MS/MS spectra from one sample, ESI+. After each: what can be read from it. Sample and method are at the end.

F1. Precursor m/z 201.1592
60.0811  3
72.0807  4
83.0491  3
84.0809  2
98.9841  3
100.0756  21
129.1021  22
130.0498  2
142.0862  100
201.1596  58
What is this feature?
Composition C10H21N2O2+; not identified further. Estimated probability 0.98. Eluted at 2.6 min.
Ranked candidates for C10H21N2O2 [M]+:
- CC(=O)CC(C[N+](C)(C)C)NC(C)=O (in silico): 14%
- CC(=O)NC(=O)CCCC[N+](C)(C)C (in silico): 5%
- something else: 81%
Assigned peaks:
- 201.1596 = C10H21N2O2+ (precursor)
- 142.0862 = C7H12NO2+
- 129.1021 = C6H13N2O+
- 100.0756 = C5H10NO+
- 72.0807 = C4H10N+

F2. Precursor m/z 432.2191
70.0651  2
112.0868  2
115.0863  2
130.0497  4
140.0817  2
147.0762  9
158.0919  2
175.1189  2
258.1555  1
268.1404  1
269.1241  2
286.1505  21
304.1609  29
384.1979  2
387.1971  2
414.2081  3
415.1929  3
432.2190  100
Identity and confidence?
Likely formula C16H29N7O7 ([M+H]+, ion C16H30N7O7+). Estimated probability 0.99. Eluted at 2.7 min.
Assigned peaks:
- 432.2190 = C16H30N7O7+ (precursor)
- 415.1929 = C16H27N6O7+
- 414.2081 = C16H28N7O6+
- 387.1971 = C15H27N6O6+
- 384.1979 = C15H26N7O5+
- 304.1609 = C11H22N5O5+
- 286.1505 = C11H20N5O4+
- 269.1241 = C11H17N4O4+
- 268.1404 = C11H18N5O3+
- 258.1555 = C10H20N5O3+
- 175.1189 = C6H15N4O2+
- 158.0919 = C6H12N3O2+
- 147.0762 = C5H11N2O3+
- 140.0817 = C6H10N3O+
- 130.0497 = C5H8NO3+
- 115.0863 = C5H11N2O+
- 112.0868 = C5H10N3+
- 70.0651 = C4H8N+

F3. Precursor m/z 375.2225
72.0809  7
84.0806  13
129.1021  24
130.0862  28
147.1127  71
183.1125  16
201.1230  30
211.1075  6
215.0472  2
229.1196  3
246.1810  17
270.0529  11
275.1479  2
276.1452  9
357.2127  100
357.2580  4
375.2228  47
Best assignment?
Likely formula C16H30N4O6 ([M+H]+, ion C16H31N4O6+). Estimated probability 0.99. Eluted at 2.6 min.
Ranked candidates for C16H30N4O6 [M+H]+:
- glutamylvalyllysine, CC(C)C(NC(=O)C(N)CCC(=O)O)C(=O)NC(CCCCN)C(=O)O: 48%
- something else: 52%
Assigned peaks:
- 375.2228 = C16H31N4O6+ (precursor)
- 357.2127 = C16H29N4O5+
- 246.1810 = C11H24N3O3+
- 211.1075 = C10H15N2O3+
- 201.1230 = C9H17N2O3+
- 183.1125 = C9H15N2O2+
- 147.1127 = C6H15N2O2+
- 130.0862 = C6H12NO2+
- 129.1021 = C6H13N2O+
- 84.0806 = C5H10N+
- 72.0809 = C4H10N+

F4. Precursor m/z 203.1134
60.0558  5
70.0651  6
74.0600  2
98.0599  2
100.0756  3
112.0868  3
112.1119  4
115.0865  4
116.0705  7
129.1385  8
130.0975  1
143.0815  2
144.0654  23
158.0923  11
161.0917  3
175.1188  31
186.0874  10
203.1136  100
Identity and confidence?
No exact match. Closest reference: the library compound, CCC(=O)NC(CCCN=C(N)N)C(=O)O ([M+H]+ 231.1452), shifted by -28.0313 (-C2H4). (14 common, 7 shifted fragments) Ion C7H15N4O3+, neutral C7H14N4O3. Treat the relationship as a lead only. Eluted at 2.4 min.
Assigned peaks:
- 203.1136 = C7H15N4O3+ (precursor)
- 186.0874 = C7H12N3O3+
- 175.1188 = C6H15N4O2+
- 161.0917 = C6H13N2O3+
- 158.0923 = C6H12N3O2+
- 144.0654 = C6H10NO3+
- 143.0815 = C6H11N2O2+
- 130.0975 = C5H12N3O+
- 116.0705 = C5H10NO2+
- 115.0865 = C5H11N2O+
- 112.0868 = C5H10N3+
- 100.0756 = C5H10NO+
- 98.0599 = C5H8NO+
- 74.0600 = C3H8NO+
- 70.0651 = C4H8N+

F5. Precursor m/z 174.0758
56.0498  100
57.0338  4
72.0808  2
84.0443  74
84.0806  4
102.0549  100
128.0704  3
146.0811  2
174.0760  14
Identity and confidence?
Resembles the [M+H-H2O]+ spectrum of 3-hydroxybutyroyl GABA (CC(O)CC(=O)NCCCC(=O)O, m/z 172.0968); the precursor differs by +O -CH2. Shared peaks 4, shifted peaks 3. Ion formula C7H12NO4+. The formula is firmer than the structure. Eluted at 2.8 min.
Assigned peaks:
- 174.0760 = C7H12NO4+ (precursor)
- 128.0704 = C6H10NO2+
- 102.0549 = C4H8NO2+
- 84.0806 = C5H10N+
- 84.0443 = C4H6NO+
- 72.0808 = C4H10N+
- 57.0338 = C3H5O+
- 56.0498 = C3H6N+

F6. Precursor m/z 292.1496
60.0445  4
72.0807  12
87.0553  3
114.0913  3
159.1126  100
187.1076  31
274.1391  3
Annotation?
Likely formula C11H21N3O6 ([M+H]+, ion C11H22N3O6+). Class: Polypeptides. Estimated probability 1.00. Eluted at 2.8 min.
Ranked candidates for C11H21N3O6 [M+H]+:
- Ser-Val-Ser, CC(C)C(NC(=O)C(N)CO)C(=O)NC(CO)C(=O)O: 30%
- Val-Ser-Ser, CC(C)C(N)C(=O)NC(CO)C(=O)NC(CO)C(=O)O: 9%
- something else: 61%
Assigned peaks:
- 187.1076 = C8H15N2O3+
- 159.1126 = C7H15N2O2+
- 72.0807 = C4H10N+

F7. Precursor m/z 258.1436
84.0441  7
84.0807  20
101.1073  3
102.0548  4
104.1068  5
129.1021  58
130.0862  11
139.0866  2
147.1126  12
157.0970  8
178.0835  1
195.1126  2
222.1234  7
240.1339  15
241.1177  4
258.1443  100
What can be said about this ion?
Composition C11H20N3O4+; not identified further. Class: Carboxylic acids and derivatives. Estimated probability 1.00. Eluted at 2.6 min.
Assigned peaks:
- 258.1443 = C11H20N3O4+ (precursor)
- 241.1177 = C11H17N2O4+
- 240.1339 = C11H18N3O3+
- 222.1234 = C11H16N3O2+
- 157.0970 = C7H13N2O2+
- 147.1126 = C6H15N2O2+
- 130.0862 = C6H12NO2+
- 129.1021 = C6H13N2O+
- 104.1068 = C5H14NO+
- 102.0548 = C4H8NO2+
- 101.1073 = C5H13N2+
- 84.0807 = C5H10N+
- 84.0441 = C4H6NO+

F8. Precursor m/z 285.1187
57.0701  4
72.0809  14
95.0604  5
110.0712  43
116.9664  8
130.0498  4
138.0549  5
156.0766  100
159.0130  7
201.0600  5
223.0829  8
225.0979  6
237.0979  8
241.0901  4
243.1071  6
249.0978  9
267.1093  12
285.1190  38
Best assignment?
Likely formula C11H16N4O5 ([M+H]+, ion C11H17N4O5+). Class: Carboxylic acids and derivatives. Estimated probability 0.94. Eluted at 2.5 min.
Ranked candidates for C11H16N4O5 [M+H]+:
- gamma-Glu-His, NC(CCC(=O)NC(Cc1cnc[nH]1)C(=O)O)C(=O)O: 50%
- something else: 50%
Assigned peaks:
- 285.1190 = C11H17N4O5+ (precursor)
- 267.1093 = C11H15N4O4+
- 249.0978 = C11H13N4O3+
- 237.0979 = C10H13N4O3+
- 225.0979 = C9H13N4O3+
- 223.0829 = C9H11N4O3+
- 156.0766 = C6H10N3O2+
- 138.0549 = C7H8NO2+
- 110.0712 = C5H8N3+
- 95.0604 = C5H7N2+
- 72.0809 = C4H10N+

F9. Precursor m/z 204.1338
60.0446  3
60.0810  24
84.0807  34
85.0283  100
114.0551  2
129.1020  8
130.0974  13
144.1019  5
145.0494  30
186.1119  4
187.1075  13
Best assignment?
Composition C8H18N3O3+; not identified further. Estimated probability 0.92. Eluted at 2.8 min.
Assigned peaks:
- 187.1075 = C8H15N2O3+
- 144.1019 = C7H14NO2+
- 130.0974 = C5H12N3O+
- 129.1020 = C6H13N2O+
- 85.0283 = C4H5O2+
- 84.0807 = C5H10N+
- 60.0810 = C3H10N+

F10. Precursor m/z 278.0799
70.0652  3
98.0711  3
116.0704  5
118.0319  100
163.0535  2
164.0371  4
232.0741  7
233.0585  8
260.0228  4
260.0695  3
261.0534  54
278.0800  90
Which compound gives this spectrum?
Likely formula C9H15N3O5S ([M+H]+, ion C9H16N3O5S+). Estimated probability 0.86. Eluted at 2.3 min.
Ranked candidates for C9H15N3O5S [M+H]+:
- NC(=O)CC(NC(=O)C1C[S+]([O-])CCN1)C(=O)O (in silico): 11%
- something else: 89%
Assigned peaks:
- 278.0800 = C9H16N3O5S+ (precursor)
- 261.0534 = C9H13N2O5S+
- 233.0585 = C8H13N2O4S+
- 232.0741 = C8H14N3O3S+
- 118.0319 = C4H8NOS+
- 116.0704 = C5H10NO2+

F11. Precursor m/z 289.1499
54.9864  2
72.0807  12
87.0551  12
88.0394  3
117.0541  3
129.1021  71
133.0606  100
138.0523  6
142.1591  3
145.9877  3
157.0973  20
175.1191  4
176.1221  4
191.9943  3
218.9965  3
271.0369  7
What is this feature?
Likely formula C11H20N4O5 ([M+H]+, ion C11H21N4O5+). Estimated probability 0.99. Eluted at 2.8 min.
Ranked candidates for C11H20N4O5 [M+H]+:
- Gly-Val-Asn, CC(C)C(NC(=O)CN)C(=O)NC(CC(N)=O)C(=O)O: 39%
- something else: 61%
Assigned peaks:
- 175.1191 = C6H15N4O2+
- 157.0973 = C7H13N2O2+
- 133.0606 = C4H9N2O3+
- 129.1021 = C6H13N2O+
- 87.0551 = C3H7N2O+
- 72.0807 = C4H10N+

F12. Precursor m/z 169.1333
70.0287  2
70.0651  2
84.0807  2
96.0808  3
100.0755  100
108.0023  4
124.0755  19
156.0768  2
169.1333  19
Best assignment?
Composition C9H17N2O+; not identified further. Estimated probability 0.96. Eluted at 2.7 min.
Assigned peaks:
- 169.1333 = C9H17N2O+ (precursor)
- 124.0755 = C7H10NO+
- 100.0755 = C5H10NO+

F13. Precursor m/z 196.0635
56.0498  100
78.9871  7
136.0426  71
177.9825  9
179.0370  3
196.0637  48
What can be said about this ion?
Likely formula C6H13NO4S ([M+H]+, ion C6H14NO4S+). Class: Carboxylic acids and derivatives. Estimated probability 0.99. Eluted at 2.4 min.
Ranked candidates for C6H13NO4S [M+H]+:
- methyl 2-amino-4-methylsulfonylbutanoate, COC(=O)C(N)CCS(C)(=O)=O: 43%
- something else: 57%
Assigned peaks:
- 196.0637 = C6H14NO4S+ (precursor)
- 136.0426 = C4H10NO2S+
- 56.0498 = C3H6N+

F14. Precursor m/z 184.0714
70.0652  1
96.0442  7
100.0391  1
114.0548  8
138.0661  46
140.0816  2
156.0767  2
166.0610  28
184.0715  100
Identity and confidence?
Likely formula C7H9N3O3 ([M+H]+, ion C7H10N3O3+). Estimated probability 0.96. Eluted at 2.4 min.
Assigned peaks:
- 184.0715 = C7H10N3O3+ (precursor)
- 166.0610 = C7H8N3O2+
- 140.0816 = C6H10N3O+
- 138.0661 = C6H8N3O+
- 114.0548 = C5H8NO2+
- 96.0442 = C5H6NO+

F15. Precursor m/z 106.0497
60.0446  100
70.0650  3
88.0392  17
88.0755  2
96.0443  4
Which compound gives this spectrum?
Composition C3H8NO3+; not identified further. Class: Carboxylic acids and derivatives. Estimated probability 1.00. Eluted at 2.7 min.
Assigned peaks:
- 88.0392 = C3H6NO2+
- 60.0446 = C2H6NO+

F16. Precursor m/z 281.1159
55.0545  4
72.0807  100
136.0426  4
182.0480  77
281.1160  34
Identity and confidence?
Likely formula C10H20N2O5S ([M+H]+, ion C10H21N2O5S+). Estimated probability 1.00. Eluted at 2.8 min.
Ranked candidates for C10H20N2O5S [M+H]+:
- CC(C)C(N)C(=O)NC(CCS(C)(=O)=O)C(=O)O (in silico): 9%
- 2-(2-aminopentanoylamino)-4-methylsulfonylbutanoic acid, CCCC(N)C(=O)NC(CCS(C)(=O)=O)C(=O)O: 6%
- something else: 85%
Assigned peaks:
- 281.1160 = C10H21N2O5S+ (precursor)
- 182.0480 = C5H12NO4S+
- 72.0807 = C4H10N+
- 55.0545 = C4H7+

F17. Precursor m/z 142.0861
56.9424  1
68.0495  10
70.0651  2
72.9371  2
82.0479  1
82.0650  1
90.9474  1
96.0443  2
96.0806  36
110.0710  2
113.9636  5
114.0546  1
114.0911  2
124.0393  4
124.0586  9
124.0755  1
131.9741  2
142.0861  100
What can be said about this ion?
Composition C7H12NO2+; not identified further. Class: Carboxylic acids and derivatives. Estimated probability 1.00. Eluted at 2.7 min.
Assigned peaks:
- 142.0861 = C7H12NO2+ (precursor)
- 114.0911 = C6H12NO+
- 114.0546 = C5H8NO2+
- 96.0806 = C6H10N+
- 96.0443 = C5H6NO+
- 70.0651 = C4H8N+
- 68.0495 = C4H6N+

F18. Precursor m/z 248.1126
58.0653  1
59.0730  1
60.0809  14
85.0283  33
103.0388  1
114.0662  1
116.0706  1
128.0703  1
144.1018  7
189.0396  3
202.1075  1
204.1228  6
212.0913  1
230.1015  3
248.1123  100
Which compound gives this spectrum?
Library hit: Malonylcarnitine; C10H17NO6; [M+H]+; C[N+](C)(C)CC(CC(=O)[O-])OC(=O)CC(=O)O. Lipid shorthand: CAR 3:1;O2. No standard was run, so an isomer is possible. Belongs to Lipids and lipid-like molecules > Fatty Acyls. Eluted at 2.6 min.
Assigned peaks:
- 248.1123 = C10H18NO6+ (precursor)
- 204.1228 = C9H18NO4+
- 144.1018 = C7H14NO2+ from *C(CC(=O)[O-])C[N+](C)(C)C
- 85.0283 = C4H5O2+ acylcarnitine marker
- 60.0809 = C3H10N+ protonated trimethylamine
- 58.0653 = C3H8N+ dimethyliminium

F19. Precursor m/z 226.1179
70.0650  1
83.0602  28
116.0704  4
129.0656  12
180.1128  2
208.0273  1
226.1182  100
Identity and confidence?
Composition C10H16N3O3+; not identified further. Class: Carboxylic acids and derivatives. Estimated probability 1.00. Eluted at 2.7 min.
Assigned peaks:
- 226.1182 = C10H16N3O3+ (precursor)
- 180.1128 = C9H14N3O+
- 129.0656 = C5H9N2O2+
- 116.0704 = C5H10NO2+
- 83.0602 = C4H7N2+
- 70.0650 = C4H8N+

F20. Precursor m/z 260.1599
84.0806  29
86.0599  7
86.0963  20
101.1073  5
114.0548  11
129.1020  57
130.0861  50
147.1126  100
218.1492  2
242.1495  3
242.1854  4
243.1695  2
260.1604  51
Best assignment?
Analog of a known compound (NC(CCCCNC(=O)CCC(N)C(=O)O)C(=O)O); mass difference -15.9949, -O. 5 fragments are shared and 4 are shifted. Likely C11H21N3O4, observed as [M+H]+. Treat the relationship as a lead only. Eluted at 2.7 min.
Assigned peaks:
- 260.1604 = C11H22N3O4+ (precursor)
- 242.1495 = C11H20N3O3+
- 147.1126 = C6H15N2O2+
- 130.0861 = C6H12NO2+
- 129.1020 = C6H13N2O+
- 114.0548 = C5H8NO2+
- 101.1073 = C5H13N2+
- 86.0963 = C5H12N+
- 86.0599 = C4H8NO+
- 84.0806 = C5H10N+

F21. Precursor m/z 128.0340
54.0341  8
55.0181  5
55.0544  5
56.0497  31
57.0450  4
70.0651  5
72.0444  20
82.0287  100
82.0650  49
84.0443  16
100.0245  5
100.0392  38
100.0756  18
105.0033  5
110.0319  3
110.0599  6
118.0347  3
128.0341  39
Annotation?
Composition C5H6NO3+; not identified further. Estimated probability 0.99. Eluted at 2.4 min.
Assigned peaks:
- 128.0341 = C5H6NO3+ (precursor)
- 100.0392 = C4H6NO2+
- 84.0443 = C4H6NO+
- 82.0287 = C4H4NO+
- 72.0444 = C3H6NO+
- 56.0497 = C3H6N+
- 55.0181 = C3H3O+
- 54.0341 = C3H4N+

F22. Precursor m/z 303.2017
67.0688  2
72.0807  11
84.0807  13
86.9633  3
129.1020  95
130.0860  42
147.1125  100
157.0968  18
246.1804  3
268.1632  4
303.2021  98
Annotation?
Likely formula C13H26N4O4 ([M+H]+, ion C13H27N4O4+). Class: Polypeptides. Estimated probability 0.99. Eluted at 2.5 min.
Ranked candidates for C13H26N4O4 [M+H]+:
- glycylvalyllysine, CC(C)C(NC(=O)CN)C(=O)NC(CCCCN)C(=O)O: 48%
- something else: 52%
Assigned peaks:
- 303.2021 = C13H27N4O4+ (precursor)
- 157.0968 = C7H13N2O2+
- 147.1125 = C6H15N2O2+
- 130.0860 = C6H12NO2+
- 129.1020 = C6H13N2O+
- 84.0807 = C5H10N+
- 72.0807 = C4H10N+

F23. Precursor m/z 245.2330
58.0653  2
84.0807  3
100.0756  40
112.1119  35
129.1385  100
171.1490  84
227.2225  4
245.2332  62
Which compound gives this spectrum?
C12H28N4O, seen as [M+H]+. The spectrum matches N1-acetylspermine, CC(O)=NCCCNCCCCNCCCN (MSI level 2). Eluted at 2.4 min.
Assigned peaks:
- 245.2332 = C12H29N4O+ (precursor)
- 227.2225 = C12H27N4+
- 171.1490 = C9H19N2O+ from *CCCCNCCCN=C(C)O
- 129.1385 = C7H17N2+ from *CCCCNCCCN
- 112.1119 = C7H14N+
- 100.0756 = C5H10NO+ from *CCCN=C(C)O
- 84.0807 = C5H10N+
- 58.0653 = C3H8N+

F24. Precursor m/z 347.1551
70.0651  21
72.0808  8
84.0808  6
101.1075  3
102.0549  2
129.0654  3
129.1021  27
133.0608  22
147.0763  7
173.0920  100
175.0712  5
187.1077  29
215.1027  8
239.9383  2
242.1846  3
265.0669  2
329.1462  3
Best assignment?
Ion formula probably C13H23N4O7+. Estimated probability 0.82. Eluted at 2.8 min.
Ranked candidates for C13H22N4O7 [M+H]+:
- NC(CO)C(=O)NC(CO)C(=O)N1CCCC1C(=O)NCC(=O)O (in silico): 9%
- Ala-Glu-Gln, CC(N)C(=O)NC(CCC(=O)O)C(=O)NC(CCC(N)=O)C(=O)O: 4%
- something else: 87%
Assigned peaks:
- 215.1027 = C9H15N2O4+
- 187.1077 = C8H15N2O3+
- 175.0712 = C6H11N2O4+
- 173.0920 = C7H13N2O3+
- 147.0763 = C5H11N2O3+
- 133.0608 = C4H9N2O3+
- 129.1021 = C6H13N2O+
- 84.0808 = C5H10N+
- 72.0808 = C4H10N+
- 70.0651 = C4H8N+

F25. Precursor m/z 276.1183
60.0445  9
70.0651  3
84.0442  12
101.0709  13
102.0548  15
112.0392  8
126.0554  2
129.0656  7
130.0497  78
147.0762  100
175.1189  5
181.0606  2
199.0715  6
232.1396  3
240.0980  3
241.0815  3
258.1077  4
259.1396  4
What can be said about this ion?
Composition C10H18N3O6+; not identified further. Class: Carboxylic acids and derivatives. Estimated probability 1.00. Eluted at 2.7 min.
Assigned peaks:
- 199.0715 = C8H11N2O4+
- 147.0762 = C5H11N2O3+
- 130.0497 = C5H8NO3+
- 129.0656 = C5H9N2O2+
- 112.0392 = C5H6NO2+
- 102.0548 = C4H8NO2+
- 101.0709 = C4H9N2O+
- 84.0442 = C4H6NO+
- 60.0445 = C2H6NO+

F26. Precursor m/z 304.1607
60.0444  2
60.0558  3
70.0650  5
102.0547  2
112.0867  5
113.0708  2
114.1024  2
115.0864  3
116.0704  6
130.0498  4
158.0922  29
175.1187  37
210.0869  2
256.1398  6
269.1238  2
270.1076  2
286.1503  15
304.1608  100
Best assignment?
Composition C11H22N5O5+; not identified further. Estimated probability 0.97. Eluted at 2.7 min.
Assigned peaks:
- 304.1608 = C11H22N5O5+ (precursor)
- 286.1503 = C11H20N5O4+
- 269.1238 = C11H17N4O4+
- 256.1398 = C10H18N5O3+
- 210.0869 = C9H12N3O3+
- 175.1187 = C6H15N4O2+
- 158.0922 = C6H12N3O2+
- 130.0498 = C5H8NO3+
- 116.0704 = C5H10NO2+
- 115.0864 = C5H11N2O+
- 114.1024 = C5H12N3+
- 113.0708 = C5H9N2O+
- 112.0867 = C5H10N3+
- 102.0547 = C4H8NO2+
- 70.0650 = C4H8N+
- 60.0444 = C2H6NO+

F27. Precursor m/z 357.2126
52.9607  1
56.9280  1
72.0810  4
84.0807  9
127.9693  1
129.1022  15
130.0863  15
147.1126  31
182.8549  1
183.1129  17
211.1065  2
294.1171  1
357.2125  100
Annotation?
Composition C16H29N4O5+; not identified further. Estimated probability 1.00. Eluted at 2.5 min.
Assigned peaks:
- 357.2125 = C16H29N4O5+ (precursor)
- 211.1065 = C10H15N2O3+
- 183.1129 = C9H15N2O2+
- 147.1126 = C6H15N2O2+
- 130.0863 = C6H12NO2+
- 129.1022 = C6H13N2O+
- 84.0807 = C5H10N+
- 72.0810 = C4H10N+

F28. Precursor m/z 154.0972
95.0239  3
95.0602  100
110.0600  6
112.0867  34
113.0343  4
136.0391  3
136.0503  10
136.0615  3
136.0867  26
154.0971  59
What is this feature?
Neutral formula C7H11N3O ([M+H]+); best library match N-Acetylhistamine, SMILES CC(O)=NCCc1cnc[nH]1. Stereochemistry is not determined. Class: Carboxylic acids and derivatives. Eluted at 2.7 min.
Assigned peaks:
- 154.0971 = C7H12N3O+ (precursor)
- 136.0867 = C7H10N3+
- 112.0867 = C5H10N3+
- 95.0602 = C5H7N2+ from *CCc1cnc[nH]1

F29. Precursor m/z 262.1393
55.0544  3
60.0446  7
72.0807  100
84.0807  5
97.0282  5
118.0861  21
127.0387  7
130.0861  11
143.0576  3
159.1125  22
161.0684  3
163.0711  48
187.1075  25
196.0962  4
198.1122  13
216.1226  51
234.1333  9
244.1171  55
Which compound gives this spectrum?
Likely formula C10H19N3O5 ([M+H]+, ion C10H20N3O5+). Estimated probability 0.90. Eluted at 2.7 min.
Ranked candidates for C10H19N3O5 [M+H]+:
- Val-Ser-Gly, CC(C)C(N)C(=O)NC(CO)C(=O)NCC(=O)O: 16%
- something else: 84%
Assigned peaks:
- 187.1075 = C8H15N2O3+
- 163.0711 = C5H11N2O4+
- 159.1125 = C7H15N2O2+
- 130.0861 = C6H12NO2+
- 127.0387 = C6H7O3+
- 118.0861 = C5H12NO2+
- 97.0282 = C5H5O2+
- 84.0807 = C5H10N+
- 72.0807 = C4H10N+
- 60.0446 = C2H6NO+

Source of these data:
Organism or sample type: Homo sapiens
Preparation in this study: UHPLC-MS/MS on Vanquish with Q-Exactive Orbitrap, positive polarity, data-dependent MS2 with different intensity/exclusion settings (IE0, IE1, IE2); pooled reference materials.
Material: vaginal fluid
Method: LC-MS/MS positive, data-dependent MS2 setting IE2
Title: Metabolomic Profiling of Biological Reference Materials using a Multi-Platform High Resolution Mass Spectrometric Approach
Repository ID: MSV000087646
